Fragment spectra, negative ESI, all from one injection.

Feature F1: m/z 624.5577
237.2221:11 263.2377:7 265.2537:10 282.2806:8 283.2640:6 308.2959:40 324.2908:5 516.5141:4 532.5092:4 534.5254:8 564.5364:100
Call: Likely formula C36H71NO3 ([M+CH3COO]-, ion C38H74NO5-). Confidence 1.00. RT = 6.2 min Energy setting: 30.
Fragment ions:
- 564.5364 C36H70NO3- (C2H4O2 lost)
- 534.5254 C35H68NO2- (C3H6O3 lost)
- 532.5092 C35H66NO2- (C3H8O3 lost)
- 516.5141 C35H66NO- (C3H8O4 lost)
- 324.2908 C20H38NO2-
- 308.2959 C20H38NO-
- 283.2640 C18H35O2-
- 282.2806 C18H36NO-
- 265.2537 C18H33O-
- 263.2377 C18H31O-
- 237.2221 C16H29O-

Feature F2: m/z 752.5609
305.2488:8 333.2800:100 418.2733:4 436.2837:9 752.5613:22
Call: Likely formula C43H80NO7P ([M-H]-, ion C43H79NO7P-). Confidence 0.99. RT = 6.2 min Energy setting: 30.
Fragment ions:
- 752.5613 C43H79NO7P- precursor
- 436.2837 C21H43NO6P-
- 418.2733 C21H41NO5P-
- 333.2800 C22H37O2-
- 305.2488 C20H33O2-

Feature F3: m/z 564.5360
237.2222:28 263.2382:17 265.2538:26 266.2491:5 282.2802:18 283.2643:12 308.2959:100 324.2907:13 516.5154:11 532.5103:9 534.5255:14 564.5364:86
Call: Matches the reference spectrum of Cer 36:1;O2: C36H71NO3, ion [M-H]-. Only the total of carbons and double bonds is known. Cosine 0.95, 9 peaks. Possibly an in-source product of F1. RT = 6.2 min Energy setting: 30.
Fragment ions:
- 564.5364 C36H70NO3- precursor
- 534.5255 C35H68NO2- (CH2O lost)
- 532.5103 C35H66NO2- (CH4O lost)
- 324.2907 C20H38NO2-
- 308.2959 C20H38NO-
- 283.2643 C18H35O2-
- 282.2802 C18H36NO-
- 265.2538 C18H33O-
- 263.2382 C18H31O-
- 237.2222 C16H29O-

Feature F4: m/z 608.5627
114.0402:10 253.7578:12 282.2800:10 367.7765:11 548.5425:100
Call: Composition C38H74NO4-; not identified further. Confidence 0.93. RT = 6.2 min Energy setting: 30.
Fragment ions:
- 548.5425 C36H70NO2- (C2H4O2 lost)
- 282.2800 C18H36NO-

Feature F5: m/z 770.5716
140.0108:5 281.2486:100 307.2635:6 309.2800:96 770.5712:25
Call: Level 3: PE 18:1_20:1 | C43H82NO8P | [M-H]-. RT = 6.2 min Energy setting: 30.
Fragment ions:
- 770.5712 C43H81NO8P- precursor
- 309.2800 C20H37O2-
- 307.2635 C20H35O2-
- 281.2486 C18H33O2-
- 140.0108 C2H7NO4P-

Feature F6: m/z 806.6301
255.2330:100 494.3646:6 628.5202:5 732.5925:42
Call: Likely formula C42H86NO7P ([M+CH3COO]-, ion C44H89NO9P-). Confidence 0.97. RT = 6.3 min Energy setting: 30.
Fragment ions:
- 732.5925 C41H83NO7P- (C3H6O2 lost)
- 255.2330 C16H31O2-

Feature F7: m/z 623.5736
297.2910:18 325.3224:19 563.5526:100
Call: Composition C38H75N2O4-; not identified further. Confidence 0.99. RT = 6.4 min Energy setting: 30.
Fragment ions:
- 563.5526 C36H71N2O2- (C2H4O2 lost)
- 325.3224 C20H41N2O-
- 297.2910 C18H37N2O-

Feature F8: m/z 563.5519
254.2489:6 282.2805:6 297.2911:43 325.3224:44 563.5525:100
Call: Likely formula C36H72N2O2 ([M-H]-, ion C36H71N2O2-). Confidence 0.97. RT = 6.4 min Energy setting: 30.
Ranked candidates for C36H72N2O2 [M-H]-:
- N-[2-(hexadecanoylamino)ethyl]octadecanamide, CCCCCCCCCCCCCCCCCC(=O)NCCNC(=O)CCCCCCCCCCCCCCC 46%
- other 54%
Fragment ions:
- 563.5525 C36H71N2O2- precursor
- 325.3224 C20H41N2O-
- 297.2911 C18H37N2O-
- 282.2805 C18H36NO-
- 254.2489 C16H32NO-

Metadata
Organism or sample type: Homo sapiens
Mass spectrometer: Thermo Q Exactive HF hybrid Orbitrap
Genotype: HADHA mutant
Time: 6 days
Method: reversed phase C18, negative mode
Treatment: fatty acid supplementation
Mass range: lowmz
Material: iPSC-derived cardiomyocytes
Study: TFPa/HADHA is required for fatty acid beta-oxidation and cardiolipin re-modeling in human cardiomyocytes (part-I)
